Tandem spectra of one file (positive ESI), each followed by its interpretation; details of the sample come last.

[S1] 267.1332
strong (>30%): 249.123 [C13H17N2O3+] 267.134 [C13H19N2O4+ (precursor)]
medium (5-30%): 120.081 [C8H10N+] 149.071 [C8H9N2O+] 152.070 [C8H10NO2+] 166.074 [C8H10N2O2+•] 203.118 [C12H15N2O+] 221.128 [C12H17N2O2+] 234.951 244.936
Call: Ion formula probably C13H19N2O4+. (p = 0.61). Eluted at 2.2 min.

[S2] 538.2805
strong (>30%): 89.060 133.086 148.004 149.060 [C9H9O2+]
medium (5-30%): 73.029 [C3H5O2+] 87.044 [C4H7O2+] 130.050 [C5H8NO3+] 147.076 150.063 502.259
Call: Ion C26H45NNaO7S+, likely [M+Na]+ of C26H45NO7S; structure open. Class: Steroids and steroid derivatives. (p = 0.93). Eluted at 4.1 min.

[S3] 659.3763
strong (>30%): 70.065 [C4H8N+] 169.134 [C9H17N2O+] 197.128 [C10H17N2O2+] 296.196 [C15H26N3O3+]
medium (5-30%): 72.081 [C4H10N+] 116.071 [C5H10NO2+] 120.081 [C8H10N+] 176.107 [C11H14NO+] 215.139 [C10H19N2O3+] 411.261
Call: Ion C33H51N6O8+, likely [M+H]+ of C33H50N6O8; structure open. Class: Polypeptides. (p = 1.00). Eluted at 3.3 min.

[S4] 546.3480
strong (>30%): 87.044 [C4H7O2+] 89.060 [C4H9O2+] 133.086
medium (5-30%): 73.029 [C3H5O2+] 131.070 [C6H11O3+] 177.112 [C8H17O4+] 359.091
Call: Ion C24H52NO12+, likely [M+NH4]+ of C24H48O12; structure open. (p = 0.90). Eluted at 3.2 min.
Candidates, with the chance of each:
  C=COCCOCCOCCOCCOCCOCCOCCOCCOCCOCCOCCO as [M+NH4]+, p=28%
  NCCOCCOCCOCCOCCOCCOCCOCCOCCOCCOCCOCCO as [M+H]+, p=19%
  CCOCCOCCOCCOCCOCCOCCOCCOCCOCCOCCOC(C)=O as [M+NH4]+, p=8%
  OCCOCCOCCOCCOCCOCCNCCOCCOCCOCCOCCOCCO as [M+H]+, p=4%
  something else, p=41%

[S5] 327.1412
strong (>30%): 89.060 [C4H9O2+] 133.086 267.121 [C12H20NaO5+] 281.071 327.142 [C14H24NaO7+ (precursor)]
medium (5-30%): 69.034 [C4H5O+] 85.065 [C5H9O+] 107.085 [C8H11+] 272.065 293.080
Call: Ion C14H24NaO7+, likely [M+Na]+ of C14H24O7; structure open. (p = 0.91). Eluted at 3.7 min.

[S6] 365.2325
strong (>30%): 147.117 [C11H15+]
medium (5-30%): 81.070 [C6H9+] 105.070 [C8H9+] 119.085 [C9H11+] 126.055 251.179 [C19H23+] 269.190 [C19H25O+] 311.200 [C21H27O2+] 329.211 [C21H29O3+] 347.222 [C21H31O4+]
Call: Ion formula C21H33O5+; adduct and structure open. (p = 1.00). Eluted at 2.7 min.

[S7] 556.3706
strong (>30%): 70.065 [C4H8N+] 86.097 [C5H12N+] 171.113 [C8H15N2O2+] 199.108 [C9H15N2O3+] 330.202 [C15H28N3O5+]
medium (5-30%): 89.060 133.086 199.181 [C11H23N2O+] 233.150 [C10H21N2O4+] 516.282
Call: Ion C27H50N5O7+, likely [M+H]+ of C27H49N5O7; structure open. Class: Polypeptides. (p = 0.99). Eluted at 3.3 min.

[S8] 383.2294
strong (>30%): 70.065 [C4H8N+] 215.139 [C10H19N2O3+]
medium (5-30%): 110.071 [C5H8N3+] 141.102 [C7H13N2O+] 169.097 [C8H13N2O2+] 314.880 319.002
weak (<5%): 204.933 216.142 332.893
Call: Ion C18H31N4O5+, likely [M+H]+ of C18H30N4O5; structure open. Class: Polypeptides. (p = 0.98). Eluted at 1.6 min.
Candidates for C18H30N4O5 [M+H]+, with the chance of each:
  CC(NC(=O)C1CCCN1)C(=O)N1CCCC1C(=O)NC(C(=O)O)C(C)C (in silico), p=21%
  something else, p=79%

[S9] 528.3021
strong (>30%): 70.065 [C4H8N+] 183.149 [C10H19N2O+] 211.144 [C11H19N2O2+]
medium (5-30%): 116.071 [C5H10NO2+] 130.086 [C6H12NO2+] 175.108 [C7H15N2O3+] 185.092 [C8H13N2O3+] 203.102 [C8H15N2O4+] 282.144 [C13H20N3O4+] 326.207 [C16H28N3O4+]
Call: Ion C24H42N5O8+, likely [M+H]+ of C24H41N5O8; structure open. Class: Polypeptides. (p = 1.00). Eluted at 2.6 min.

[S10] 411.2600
strong (>30%): 70.065 [C4H8N+] 169.134 [C9H17N2O+] 197.128 [C10H17N2O2+] 296.196 [C15H26N3O3+]
medium (5-30%): 72.081 [C4H10N+] 116.071 [C5H10NO2+] 198.132 215.139 [C10H19N2O3+]
weak (<5%): 411.259 [C20H35N4O5+ (precursor)]
Call: Ion C20H35N4O5+, likely [M+H]+ of C20H34N4O5; structure open. Class: Polypeptides. (p = 1.00). Eluted at 2.5 min.
Candidates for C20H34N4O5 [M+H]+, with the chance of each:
  CC(C)C(N)C(=O)N1CCCC1C(=O)NC(C(=O)N1CCCC1C(=O)O)C(C)C (in silico), p=21%
  Pro-Val-Val-Pro, CC(C)C(NC(=O)C1CCCN1)C(=O)NC(C(=O)N1CCCC1C(=O)O)C(C)C, p=4%
  something else, p=75%

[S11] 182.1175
strong (>30%): 82.065 [C5H8N+] 113.964 164.107 [C10H14NO+] 182.118 [C10H16NO2+ (precursor)]
medium (5-30%): 55.055 [C4H7+] 101.060 [C5H9O2+] 120.081 [C8H10N+] 131.974 136.112 [C9H14N+] 159.969
Call: Ion C10H16NO2+, likely [M+H]+ of C10H15NO2; structure open. (p = 0.96). Eluted at 3.5 min.
Candidates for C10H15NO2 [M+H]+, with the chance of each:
  Cc1cccn1CCCCC(=O)O (in silico), p=6%
  5-(3-methyl-1H-pyrrol-2-yl)pentanoic acid, Cc1cc[nH]c1CCCCC(=O)O, p=5%
  5-(3-methylpyrrol-1-yl)pentanoic acid, Cc1ccn(CCCCC(=O)O)c1, p=5%
  something else, p=84%

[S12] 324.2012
strong (>30%): 87.044 [C4H7O2+] 89.060 [C4H9O2+] 103.039 [C4H7O3+] 211.144 324.197
medium (5-30%): 70.065 [C4H8N+] 72.081 [C4H10N+] 86.096 [C5H12N+] 133.086 183.078
Call: Ion formula C14H30NO7+; adduct and structure open. This ion alone may not settle the call. (p = 0.93). Eluted at 2.1 min.

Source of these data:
Species: Homo sapiens
Instrument: Q Exactive
Study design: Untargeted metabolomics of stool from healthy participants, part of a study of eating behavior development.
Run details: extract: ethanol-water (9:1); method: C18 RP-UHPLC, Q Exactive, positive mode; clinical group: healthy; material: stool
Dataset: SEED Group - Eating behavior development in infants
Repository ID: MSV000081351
